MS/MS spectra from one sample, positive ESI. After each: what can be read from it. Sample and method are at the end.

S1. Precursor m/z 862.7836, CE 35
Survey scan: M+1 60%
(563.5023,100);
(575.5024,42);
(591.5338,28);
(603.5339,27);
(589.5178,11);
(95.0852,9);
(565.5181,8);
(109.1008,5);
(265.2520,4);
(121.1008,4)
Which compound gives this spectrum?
Level 3: TG 51:2 | C54H100O6 | [M+NH4]+. RT = 12.6 min.
Assigned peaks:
  m/z 95.0852 C7H11+
  m/z 109.1008 C8H13+
  m/z 563.5023 C36H67O4+
  m/z 565.5181 C36H69O4+
  m/z 575.5024 C37H67O4+
  m/z 589.5178 C38H69O4+
  m/z 591.5338 C38H71O4+
  m/z 603.5339 C39H71O4+

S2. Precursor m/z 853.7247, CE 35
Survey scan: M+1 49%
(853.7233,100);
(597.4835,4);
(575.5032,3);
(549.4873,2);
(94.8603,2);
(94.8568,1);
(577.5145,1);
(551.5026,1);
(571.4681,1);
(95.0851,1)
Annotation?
Likely formula C53H98O6 ([M+Na]+, ion C53H98NaO6+). Class: Glycerolipids. Confidence 0.95. RT = 12.6 min.
Assigned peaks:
  m/z 95.0851 C7H11+
  m/z 549.4873 C35H65O4+
  m/z 551.5026 C35H67O4+
  m/z 575.5032 C37H67O4+
  m/z 577.5145 C35H70NaO4+
  m/z 597.4835 C37H66NaO4+
  m/z 853.7233 precursor

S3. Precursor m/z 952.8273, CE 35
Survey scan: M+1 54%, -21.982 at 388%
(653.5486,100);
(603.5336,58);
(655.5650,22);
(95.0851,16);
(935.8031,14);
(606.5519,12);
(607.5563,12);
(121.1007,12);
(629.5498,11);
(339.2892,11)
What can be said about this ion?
Likely formula C61H106O6 ([M+NH4]+, ion C61H110NO6+). Class: Glycerolipids. Confidence 0.99. RT = 12.6 min.
Assigned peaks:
  m/z 95.0851 C7H11+
  m/z 121.1007 C9H13+
  m/z 339.2892 C21H39O3+
  m/z 603.5336 C39H71O4+
  m/z 629.5498 C41H73O4+
  m/z 653.5486 C43H73O4+
  m/z 655.5650 C43H75O4+
  m/z 935.8031 C61H107O6+ loss of NH3

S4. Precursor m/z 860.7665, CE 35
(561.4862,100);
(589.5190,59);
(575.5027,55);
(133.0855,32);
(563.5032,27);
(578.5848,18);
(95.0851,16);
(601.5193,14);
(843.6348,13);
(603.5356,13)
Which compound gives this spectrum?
Likely formula C54H98O6 ([M+NH4]+, ion C54H102NO6+). Class: Glycerolipids. Confidence 0.96. RT = 12.6 min.
Assigned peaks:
  m/z 95.0851 C7H11+
  m/z 561.4862 C36H65O4+
  m/z 563.5032 C36H67O4+
  m/z 575.5027 C37H67O4+
  m/z 578.5848 C38H76NO2+
  m/z 589.5190 C38H69O4+
  m/z 601.5193 C39H69O4+

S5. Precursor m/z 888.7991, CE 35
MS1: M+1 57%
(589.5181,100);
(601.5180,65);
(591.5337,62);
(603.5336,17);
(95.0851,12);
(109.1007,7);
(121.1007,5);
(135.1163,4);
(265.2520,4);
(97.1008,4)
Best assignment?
triacylglycerol; TG 53:3; C56H102O6; [M+NH4]+. RT = 12.6 min.
Assigned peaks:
  m/z 95.0851 C7H11+
  m/z 109.1007 C8H13+
  m/z 121.1007 C9H13+
  m/z 135.1163 C10H15+
  m/z 589.5181 C38H69O4+
  m/z 591.5337 C38H71O4+
  m/z 601.5180 C39H69O4+
  m/z 603.5336 C39H71O4+

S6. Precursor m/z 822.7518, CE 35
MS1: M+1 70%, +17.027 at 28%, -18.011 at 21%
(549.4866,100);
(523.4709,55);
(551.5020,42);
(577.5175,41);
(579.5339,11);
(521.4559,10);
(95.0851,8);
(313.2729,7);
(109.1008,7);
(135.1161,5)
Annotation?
triacylglycerol; TG 48:1; C51H96O6; [M+NH4]+. Only the total of carbons and double bonds is known. RT = 12.6 min.
Assigned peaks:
  m/z 95.0851 C7H11+
  m/z 109.1008 C8H13+
  m/z 135.1161 C10H15+
  m/z 313.2729 C19H37O3+
  m/z 521.4559 C33H61O4+
  m/z 523.4709 C33H63O4+
  m/z 549.4866 C35H65O4+
  m/z 551.5020 C35H67O4+
  m/z 577.5175 C37H69O4+
  m/z 579.5339 C37H71O4+

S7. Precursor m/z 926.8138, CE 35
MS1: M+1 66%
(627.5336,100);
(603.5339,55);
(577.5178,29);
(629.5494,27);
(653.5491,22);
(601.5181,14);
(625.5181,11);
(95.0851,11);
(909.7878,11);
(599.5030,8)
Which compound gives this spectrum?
triacylglycerol; TG 56:5; C59H104O6; [M+NH4]+. RT = 12.6 min.
Assigned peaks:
  m/z 95.0851 C7H11+
  m/z 577.5178 C37H69O4+
  m/z 599.5030 C39H67O4+
  m/z 601.5181 C39H69O4+
  m/z 603.5339 C39H71O4+
  m/z 625.5181 C41H69O4+
  m/z 627.5336 C41H71O4+
  m/z 629.5494 C41H73O4+
  m/z 653.5491 C43H73O4+
  m/z 909.7878 C59H105O6+ loss of NH3

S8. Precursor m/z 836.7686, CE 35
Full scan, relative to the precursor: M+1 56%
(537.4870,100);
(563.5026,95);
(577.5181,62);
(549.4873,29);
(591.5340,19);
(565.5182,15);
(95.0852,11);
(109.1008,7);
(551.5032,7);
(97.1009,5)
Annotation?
[M+NH4]+ of TG 49:1, C52H98O6 (rule-based lipid annotation). RT = 12.6 min.
Assigned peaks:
  m/z 95.0852 C7H11+
  m/z 97.1009 C7H13+
  m/z 109.1008 C8H13+
  m/z 537.4870 C34H65O4+
  m/z 549.4873 C35H65O4+
  m/z 551.5032 C35H67O4+
  m/z 563.5026 C36H67O4+
  m/z 565.5182 C36H69O4+
  m/z 577.5181 C37H69O4+
  m/z 591.5340 C38H71O4+

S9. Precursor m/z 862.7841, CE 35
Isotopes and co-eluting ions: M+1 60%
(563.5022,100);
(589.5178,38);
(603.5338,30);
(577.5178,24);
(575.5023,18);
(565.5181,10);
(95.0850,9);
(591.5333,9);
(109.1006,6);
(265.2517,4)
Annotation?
Level 3: TG 51:2 | C54H100O6 | [M+NH4]+. RT = 12.6 min.
Assigned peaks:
  m/z 95.0850 C7H11+
  m/z 109.1006 C8H13+
  m/z 265.2517 C18H33O+
  m/z 563.5022 C36H67O4+
  m/z 565.5181 C36H69O4+
  m/z 575.5023 C37H67O4+
  m/z 577.5178 C37H69O4+
  m/z 589.5178 C38H69O4+
  m/z 591.5333 C38H71O4+
  m/z 603.5338 C39H71O4+

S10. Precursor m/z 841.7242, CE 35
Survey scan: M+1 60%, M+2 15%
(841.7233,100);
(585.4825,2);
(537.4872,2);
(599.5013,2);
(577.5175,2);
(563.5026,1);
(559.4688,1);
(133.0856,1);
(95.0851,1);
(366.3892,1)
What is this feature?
Likely formula C52H98O6 ([M+Na]+, ion C52H98NaO6+). Class: Glycerolipids. Confidence 0.91. RT = 12.6 min.
Assigned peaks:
  m/z 95.0851 C7H11+
  m/z 537.4872 C34H65O4+
  m/z 563.5026 C36H67O4+
  m/z 577.5175 C37H69O4+
  m/z 585.4825 C36H66NaO4+
  m/z 599.5013 C37H68NaO4+
  m/z 841.7233 precursor

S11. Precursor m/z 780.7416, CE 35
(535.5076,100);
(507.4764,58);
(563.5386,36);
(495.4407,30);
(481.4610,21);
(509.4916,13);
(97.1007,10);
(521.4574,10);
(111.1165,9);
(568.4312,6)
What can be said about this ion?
Likely formula C49H94O5 ([M+NH4]+, ion C49H98NO5+). Class: Glycerolipids. Confidence 0.97. RT = 12.6 min.
Assigned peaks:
  m/z 97.1007 C7H13+
  m/z 111.1165 C8H15+
  m/z 481.4610 C31H61O3+
  m/z 495.4407 C31H59O4+
  m/z 507.4764 C33H63O3+
  m/z 509.4916 C33H65O3+
  m/z 535.5076 C35H67O3+
  m/z 563.5386 C37H71O3+

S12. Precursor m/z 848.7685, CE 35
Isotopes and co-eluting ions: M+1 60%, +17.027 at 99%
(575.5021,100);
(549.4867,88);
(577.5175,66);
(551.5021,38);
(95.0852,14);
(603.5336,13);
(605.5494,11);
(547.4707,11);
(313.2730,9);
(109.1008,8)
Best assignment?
[M+NH4]+ of TG 50:2, C53H98O6 (rule-based lipid annotation). RT = 12.6 min.
Assigned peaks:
  m/z 95.0852 C7H11+
  m/z 109.1008 C8H13+
  m/z 313.2730 C19H37O3+
  m/z 547.4707 C35H63O4+
  m/z 549.4867 C35H65O4+
  m/z 551.5021 C35H67O4+
  m/z 575.5021 C37H67O4+
  m/z 577.5175 C37H69O4+
  m/z 603.5336 C39H71O4+
  m/z 605.5494 C39H73O4+

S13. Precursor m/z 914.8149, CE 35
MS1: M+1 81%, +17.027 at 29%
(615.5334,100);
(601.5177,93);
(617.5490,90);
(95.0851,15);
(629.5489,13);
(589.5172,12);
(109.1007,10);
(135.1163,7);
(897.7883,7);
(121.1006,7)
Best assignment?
Lipid: TG 55:4 (C58H104O6, [M+NH4]+). Sum composition; the individual chains are not resolved. RT = 12.6 min.
Assigned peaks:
  m/z 95.0851 C7H11+
  m/z 109.1007 C8H13+
  m/z 121.1006 C9H13+
  m/z 135.1163 C10H15+
  m/z 589.5172 C38H69O4+
  m/z 601.5177 C39H69O4+
  m/z 615.5334 C40H71O4+
  m/z 617.5490 C40H73O4+
  m/z 629.5489 C41H73O4+
  m/z 897.7883 C58H105O6+ loss of NH3

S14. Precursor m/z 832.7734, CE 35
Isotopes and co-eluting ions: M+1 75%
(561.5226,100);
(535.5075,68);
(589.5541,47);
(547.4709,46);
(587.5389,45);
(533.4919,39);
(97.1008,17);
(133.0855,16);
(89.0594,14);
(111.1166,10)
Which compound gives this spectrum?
Best ion formula, uncertain: C53H102NO5+. RT = 12.7 min.
Assigned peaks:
  m/z 97.1008 C7H13+
  m/z 111.1166 C8H15+
  m/z 533.4919 C35H65O3+
  m/z 535.5075 C35H67O3+
  m/z 547.4709 C35H63O4+
  m/z 561.5226 C37H69O3+
  m/z 587.5389 C39H71O3+
  m/z 589.5541 C39H73O3+

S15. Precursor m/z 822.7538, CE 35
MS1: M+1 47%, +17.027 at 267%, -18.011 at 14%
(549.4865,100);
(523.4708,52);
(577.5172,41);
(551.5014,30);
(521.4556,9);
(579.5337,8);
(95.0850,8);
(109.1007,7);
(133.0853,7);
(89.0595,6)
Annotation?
Lipid: TG 48:1 (C51H96O6, [M+NH4]+). Sum composition; the individual chains are not resolved. RT = 12.7 min.
Assigned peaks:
  m/z 95.0850 C7H11+
  m/z 109.1007 C8H13+
  m/z 521.4556 C33H61O4+
  m/z 523.4708 C33H63O4+
  m/z 549.4865 C35H65O4+
  m/z 551.5014 C35H67O4+
  m/z 577.5172 C37H69O4+
  m/z 579.5337 C37H71O4+

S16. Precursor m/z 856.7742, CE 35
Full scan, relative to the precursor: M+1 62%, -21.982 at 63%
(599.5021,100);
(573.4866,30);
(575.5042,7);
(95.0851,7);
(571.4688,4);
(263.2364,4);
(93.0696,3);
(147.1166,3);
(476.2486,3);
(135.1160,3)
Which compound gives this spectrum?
Likely formula C55H98O5 ([M+NH4]+, ion C55H102NO5+). Class: Glycerolipids. Confidence 0.95. RT = 12.7 min.
Assigned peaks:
  m/z 95.0851 C7H11+
  m/z 263.2364 C18H31O+
  m/z 571.4688 C37H63O4+
  m/z 573.4866 C37H65O4+
  m/z 599.5021 C39H67O4+

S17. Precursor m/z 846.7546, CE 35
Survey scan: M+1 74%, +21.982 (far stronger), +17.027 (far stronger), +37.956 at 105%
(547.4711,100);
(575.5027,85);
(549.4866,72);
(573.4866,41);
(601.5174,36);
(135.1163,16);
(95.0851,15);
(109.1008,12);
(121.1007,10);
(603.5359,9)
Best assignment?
triacylglycerol; TG 50:3; C53H96O6; [M+NH4]+. RT = 12.7 min.
Assigned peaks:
  m/z 95.0851 C7H11+
  m/z 109.1008 C8H13+
  m/z 121.1007 C9H13+
  m/z 135.1163 C10H15+
  m/z 547.4711 C35H63O4+
  m/z 549.4866 C35H65O4+
  m/z 573.4866 C37H65O4+
  m/z 575.5027 C37H67O4+
  m/z 601.5174 C39H69O4+

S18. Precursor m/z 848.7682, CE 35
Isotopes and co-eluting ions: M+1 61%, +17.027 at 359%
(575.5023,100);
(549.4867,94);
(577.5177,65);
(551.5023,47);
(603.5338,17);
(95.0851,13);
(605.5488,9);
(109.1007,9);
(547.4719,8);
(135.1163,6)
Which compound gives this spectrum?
Level 3: TG 50:2 | C53H98O6 | [M+NH4]+. RT = 12.7 min.
Assigned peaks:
  m/z 95.0851 C7H11+
  m/z 109.1007 C8H13+
  m/z 135.1163 C10H15+
  m/z 547.4719 C35H63O4+
  m/z 549.4867 C35H65O4+
  m/z 551.5023 C35H67O4+
  m/z 575.5023 C37H67O4+
  m/z 577.5177 C37H69O4+
  m/z 603.5338 C39H71O4+
  m/z 605.5488 C39H73O4+

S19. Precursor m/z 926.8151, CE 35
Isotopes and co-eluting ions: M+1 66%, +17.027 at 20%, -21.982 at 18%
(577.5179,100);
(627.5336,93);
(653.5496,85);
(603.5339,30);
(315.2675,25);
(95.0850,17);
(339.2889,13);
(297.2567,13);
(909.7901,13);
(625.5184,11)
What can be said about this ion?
Lipid: TG 56:5 (C59H104O6, [M+NH4]+). RT = 12.7 min.
Assigned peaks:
  m/z 95.0850 C7H11+
  m/z 297.2567 C22H33+
  m/z 315.2675 C22H35O+
  m/z 339.2889 C21H39O3+
  m/z 577.5179 C37H69O4+
  m/z 603.5339 C39H71O4+
  m/z 625.5184 C41H69O4+
  m/z 627.5336 C41H71O4+
  m/z 653.5496 C43H73O4+
  m/z 909.7901 C59H105O6+ loss of NH3

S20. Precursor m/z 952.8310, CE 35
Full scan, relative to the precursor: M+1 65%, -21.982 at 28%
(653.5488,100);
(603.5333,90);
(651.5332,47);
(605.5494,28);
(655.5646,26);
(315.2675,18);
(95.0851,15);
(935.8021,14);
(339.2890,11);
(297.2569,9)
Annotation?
Lipid: TG 58:6 (C61H106O6, [M+NH4]+). RT = 12.7 min.
Assigned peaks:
  m/z 95.0851 C7H11+
  m/z 297.2569 C22H33+
  m/z 315.2675 C22H35O+
  m/z 339.2890 C21H39O3+
  m/z 603.5333 C39H71O4+
  m/z 605.5494 C39H73O4+
  m/z 651.5332 C43H71O4+
  m/z 653.5488 C43H73O4+
  m/z 655.5646 C43H75O4+
  m/z 935.8021 C61H107O6+ loss of NH3

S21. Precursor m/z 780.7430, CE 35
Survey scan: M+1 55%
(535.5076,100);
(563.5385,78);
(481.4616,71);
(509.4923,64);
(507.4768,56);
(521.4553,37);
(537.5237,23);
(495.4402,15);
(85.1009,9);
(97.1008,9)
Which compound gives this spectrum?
Likely formula C49H94O5 ([M+NH4]+, ion C49H98NO5+). Class: Glycerolipids. Confidence 0.99. RT = 12.7 min.
Assigned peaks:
  m/z 85.1009 C6H13+
  m/z 97.1008 C7H13+
  m/z 481.4616 C31H61O3+
  m/z 495.4402 C31H59O4+
  m/z 507.4768 C33H63O3+
  m/z 509.4923 C33H65O3+
  m/z 535.5076 C35H67O3+
  m/z 537.5237 C35H69O3+
  m/z 563.5385 C37H71O3+

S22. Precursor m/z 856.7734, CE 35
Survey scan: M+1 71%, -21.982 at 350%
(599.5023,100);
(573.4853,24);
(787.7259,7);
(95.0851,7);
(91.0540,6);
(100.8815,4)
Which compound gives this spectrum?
Likely formula C55H98O5 ([M+NH4]+, ion C55H102NO5+). Class: Glycerolipids. Confidence 0.96. RT = 12.7 min.
Assigned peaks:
  m/z 91.0540 C7H7+
  m/z 95.0851 C7H11+
  m/z 573.4853 C37H65O4+
  m/z 599.5023 C39H67O4+

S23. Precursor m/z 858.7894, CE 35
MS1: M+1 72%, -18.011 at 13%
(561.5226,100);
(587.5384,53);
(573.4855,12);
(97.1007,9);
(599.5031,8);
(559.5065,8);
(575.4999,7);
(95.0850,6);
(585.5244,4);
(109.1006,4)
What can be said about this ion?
Best ion formula, uncertain: C55H104NO5+. RT = 12.7 min.
Assigned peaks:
  m/z 95.0850 C7H11+
  m/z 97.1007 C7H13+
  m/z 559.5065 C37H67O3+
  m/z 561.5226 C37H69O3+
  m/z 573.4855 C37H65O4+
  m/z 575.4999 C37H67O4+
  m/z 585.5244 C39H69O3+
  m/z 587.5384 C39H71O3+

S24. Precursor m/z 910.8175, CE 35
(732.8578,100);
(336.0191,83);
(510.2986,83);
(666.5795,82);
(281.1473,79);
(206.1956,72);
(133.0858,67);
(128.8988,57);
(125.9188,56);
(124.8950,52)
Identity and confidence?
No confident match or formula. RT = 12.7 min

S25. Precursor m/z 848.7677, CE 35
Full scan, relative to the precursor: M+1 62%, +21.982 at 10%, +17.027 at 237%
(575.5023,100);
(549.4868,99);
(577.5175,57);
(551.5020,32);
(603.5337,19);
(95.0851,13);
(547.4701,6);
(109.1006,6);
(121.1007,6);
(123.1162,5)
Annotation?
triacylglycerol; TG 50:2; C53H98O6; [M+NH4]+. RT = 12.7 min.
Assigned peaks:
  m/z 95.0851 C7H11+
  m/z 109.1006 C8H13+
  m/z 121.1007 C9H13+
  m/z 123.1162 C9H15+
  m/z 547.4701 C35H63O4+
  m/z 549.4868 C35H65O4+
  m/z 551.5020 C35H67O4+
  m/z 575.5023 C37H67O4+
  m/z 577.5175 C37H69O4+
  m/z 603.5337 C39H71O4+

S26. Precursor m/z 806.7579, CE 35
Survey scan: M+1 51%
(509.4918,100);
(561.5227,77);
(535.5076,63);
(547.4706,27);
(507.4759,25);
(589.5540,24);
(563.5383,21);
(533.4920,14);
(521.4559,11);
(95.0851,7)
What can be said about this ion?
Likely formula C51H96O5 ([M+NH4]+, ion C51H100NO5+). Class: Glycerolipids. Confidence 0.95. RT = 12.7 min.
Assigned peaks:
  m/z 95.0851 C7H11+
  m/z 507.4759 C33H63O3+
  m/z 509.4918 C33H65O3+
  m/z 521.4559 C33H61O4+
  m/z 533.4920 C35H65O3+
  m/z 535.5076 C35H67O3+
  m/z 561.5227 C37H69O3+
  m/z 563.5383 C37H71O3+
  m/z 589.5540 C39H73O3+

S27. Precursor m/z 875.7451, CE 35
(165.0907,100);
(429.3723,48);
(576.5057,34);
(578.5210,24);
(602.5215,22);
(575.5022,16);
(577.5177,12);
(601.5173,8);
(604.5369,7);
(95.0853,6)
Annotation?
Composition C56H100NaO5+; not identified further. Another ion of the same compound would help confirm this. Confidence 0.91. RT = 12.7 min.
Assigned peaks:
  m/z 95.0853 C7H11+
  m/z 165.0907 C10H13O2+
  m/z 429.3723 C29H49O2+
  m/z 575.5022 C37H67O4+
  m/z 577.5177 C37H69O4+
  m/z 601.5173 C39H69O4+

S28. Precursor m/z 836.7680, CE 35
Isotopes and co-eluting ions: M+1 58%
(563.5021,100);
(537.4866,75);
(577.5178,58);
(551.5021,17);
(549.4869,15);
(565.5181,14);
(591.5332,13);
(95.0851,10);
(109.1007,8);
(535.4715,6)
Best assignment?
[M+NH4]+ of TG 49:1, C52H98O6 (rule-based lipid annotation). RT = 12.7 min.
Assigned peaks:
  m/z 95.0851 C7H11+
  m/z 109.1007 C8H13+
  m/z 535.4715 C34H63O4+
  m/z 537.4866 C34H65O4+
  m/z 549.4869 C35H65O4+
  m/z 551.5021 C35H67O4+
  m/z 563.5021 C36H67O4+
  m/z 565.5181 C36H69O4+
  m/z 577.5178 C37H69O4+
  m/z 591.5332 C38H71O4+

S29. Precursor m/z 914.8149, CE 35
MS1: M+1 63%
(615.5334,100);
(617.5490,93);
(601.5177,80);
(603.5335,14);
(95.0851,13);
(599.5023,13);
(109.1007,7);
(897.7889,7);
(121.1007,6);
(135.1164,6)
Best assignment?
Level 3: TG 55:4 | C58H104O6 | [M+NH4]+. RT = 12.7 min.
Assigned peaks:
  m/z 95.0851 C7H11+
  m/z 109.1007 C8H13+
  m/z 121.1007 C9H13+
  m/z 135.1164 C10H15+
  m/z 599.5023 C39H67O4+
  m/z 601.5177 C39H69O4+
  m/z 603.5335 C39H71O4+
  m/z 615.5334 C40H71O4+
  m/z 617.5490 C40H73O4+
  m/z 897.7889 C58H105O6+ loss of NH3

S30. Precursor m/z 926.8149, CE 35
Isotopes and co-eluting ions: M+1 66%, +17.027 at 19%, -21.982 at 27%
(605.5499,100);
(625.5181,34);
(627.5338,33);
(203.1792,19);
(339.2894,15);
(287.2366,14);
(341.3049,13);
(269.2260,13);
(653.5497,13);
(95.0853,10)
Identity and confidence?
Level 3: TG 56:5 | C59H104O6 | [M+NH4]+. RT = 12.8 min.
Assigned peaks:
  m/z 95.0853 C7H11+
  m/z 203.1792 C15H23+
  m/z 269.2260 C20H29+
  m/z 287.2366 C20H31O+
  m/z 339.2894 C21H39O3+
  m/z 341.3049 C21H41O3+
  m/z 605.5499 C39H73O4+
  m/z 625.5181 C41H69O4+
  m/z 627.5338 C41H71O4+
  m/z 653.5497 C43H73O4+

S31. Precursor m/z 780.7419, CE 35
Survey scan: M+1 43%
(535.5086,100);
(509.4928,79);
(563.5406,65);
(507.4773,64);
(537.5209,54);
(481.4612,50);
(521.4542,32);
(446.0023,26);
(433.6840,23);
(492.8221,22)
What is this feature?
Likely formula C49H94O5 ([M+NH4]+, ion C49H98NO5+). Class: Glycerolipids. Confidence 0.96. RT = 12.8 min.
Assigned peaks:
  m/z 481.4612 C31H61O3+
  m/z 507.4773 C33H63O3+
  m/z 509.4928 C33H65O3+
  m/z 535.5086 C35H67O3+
  m/z 537.5209 C35H69O3+

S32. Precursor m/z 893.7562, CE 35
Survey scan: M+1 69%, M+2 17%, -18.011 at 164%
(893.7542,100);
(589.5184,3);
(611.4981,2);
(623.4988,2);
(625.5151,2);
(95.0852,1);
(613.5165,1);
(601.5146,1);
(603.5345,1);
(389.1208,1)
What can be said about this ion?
Likely formula C56H102O6 ([M+Na]+, ion C56H102NaO6+). Class: Glycerolipids. Confidence 0.90. RT = 12.8 min.
Assigned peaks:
  m/z 95.0852 C7H11+
  m/z 589.5184 C38H69O4+
  m/z 603.5345 C39H71O4+
  m/z 611.4981 C38H68NaO4+
  m/z 623.4988 C39H68NaO4+
  m/z 893.7542 precursor

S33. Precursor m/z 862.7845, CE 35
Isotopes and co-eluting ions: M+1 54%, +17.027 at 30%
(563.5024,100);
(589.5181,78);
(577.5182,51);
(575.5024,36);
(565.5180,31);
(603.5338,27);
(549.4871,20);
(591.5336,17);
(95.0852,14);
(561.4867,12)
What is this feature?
Level 3: TG 51:2 | C54H100O6 | [M+NH4]+. RT = 12.8 min.
Assigned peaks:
  m/z 95.0852 C7H11+
  m/z 549.4871 C35H65O4+
  m/z 561.4867 C36H65O4+
  m/z 563.5024 C36H67O4+
  m/z 565.5180 C36H69O4+
  m/z 575.5024 C37H67O4+
  m/z 577.5182 C37H69O4+
  m/z 589.5181 C38H69O4+
  m/z 591.5336 C38H71O4+
  m/z 603.5338 C39H71O4+

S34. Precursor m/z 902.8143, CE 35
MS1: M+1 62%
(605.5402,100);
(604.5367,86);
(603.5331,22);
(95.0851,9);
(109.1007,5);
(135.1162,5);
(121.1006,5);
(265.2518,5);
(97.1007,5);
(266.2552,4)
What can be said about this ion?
[M+NH4]+ of TG 54:3, C57H104O6 (rule-based lipid annotation). RT = 12.8 min.
Assigned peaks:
  m/z 95.0851 C7H11+
  m/z 97.1007 C7H13+
  m/z 109.1007 C8H13+
  m/z 121.1006 C9H13+
  m/z 135.1162 C10H15+
  m/z 265.2518 C18H33O+
  m/z 603.5331 C39H71O4+

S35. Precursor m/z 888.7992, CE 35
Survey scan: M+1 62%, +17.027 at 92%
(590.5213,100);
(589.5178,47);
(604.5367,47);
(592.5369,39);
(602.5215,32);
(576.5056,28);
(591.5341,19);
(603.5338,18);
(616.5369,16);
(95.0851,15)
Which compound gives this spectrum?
Lipid: TG 53:3 (C56H102O6, [M+NH4]+). RT = 12.8 min.
Assigned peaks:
  m/z 95.0851 C7H11+
  m/z 589.5178 C38H69O4+
  m/z 591.5341 C38H71O4+
  m/z 603.5338 C39H71O4+

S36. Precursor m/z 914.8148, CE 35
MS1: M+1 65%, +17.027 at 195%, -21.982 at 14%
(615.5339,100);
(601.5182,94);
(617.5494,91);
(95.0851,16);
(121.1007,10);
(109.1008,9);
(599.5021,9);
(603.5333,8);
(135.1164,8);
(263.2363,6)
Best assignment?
[M+NH4]+ of TG 55:4, C58H104O6 (rule-based lipid annotation). Sum composition; the individual chains are not resolved. RT = 12.8 min.
Assigned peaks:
  m/z 95.0851 C7H11+
  m/z 109.1008 C8H13+
  m/z 121.1007 C9H13+
  m/z 135.1164 C10H15+
  m/z 263.2363 C18H31O+
  m/z 599.5021 C39H67O4+
  m/z 601.5182 C39H69O4+
  m/z 603.5333 C39H71O4+
  m/z 615.5339 C40H71O4+
  m/z 617.5494 C40H73O4+

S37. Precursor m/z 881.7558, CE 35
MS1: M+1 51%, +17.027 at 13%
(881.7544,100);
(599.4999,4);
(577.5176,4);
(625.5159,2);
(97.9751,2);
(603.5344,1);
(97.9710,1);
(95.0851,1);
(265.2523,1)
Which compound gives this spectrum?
Likely formula C55H102O6 ([M+Na]+, ion C55H102NaO6+). Confidence 0.96. RT = 12.8 min.
Assigned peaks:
  m/z 95.0851 C7H11+
  m/z 265.2523 C18H33O+
  m/z 577.5176 C37H69O4+
  m/z 603.5344 C39H71O4+
  m/z 625.5159 C39H70NaO4+
  m/z 881.7544 precursor

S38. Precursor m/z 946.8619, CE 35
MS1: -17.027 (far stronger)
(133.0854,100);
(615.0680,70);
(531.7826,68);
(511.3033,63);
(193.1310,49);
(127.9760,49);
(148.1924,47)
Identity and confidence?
Not annotated. RT = 12.8 min

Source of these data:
MS platform: Obitrap ID-X Tribrid
Method: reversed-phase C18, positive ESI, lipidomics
Run type: pooled QC
Sample metadata: material: Bone
Title: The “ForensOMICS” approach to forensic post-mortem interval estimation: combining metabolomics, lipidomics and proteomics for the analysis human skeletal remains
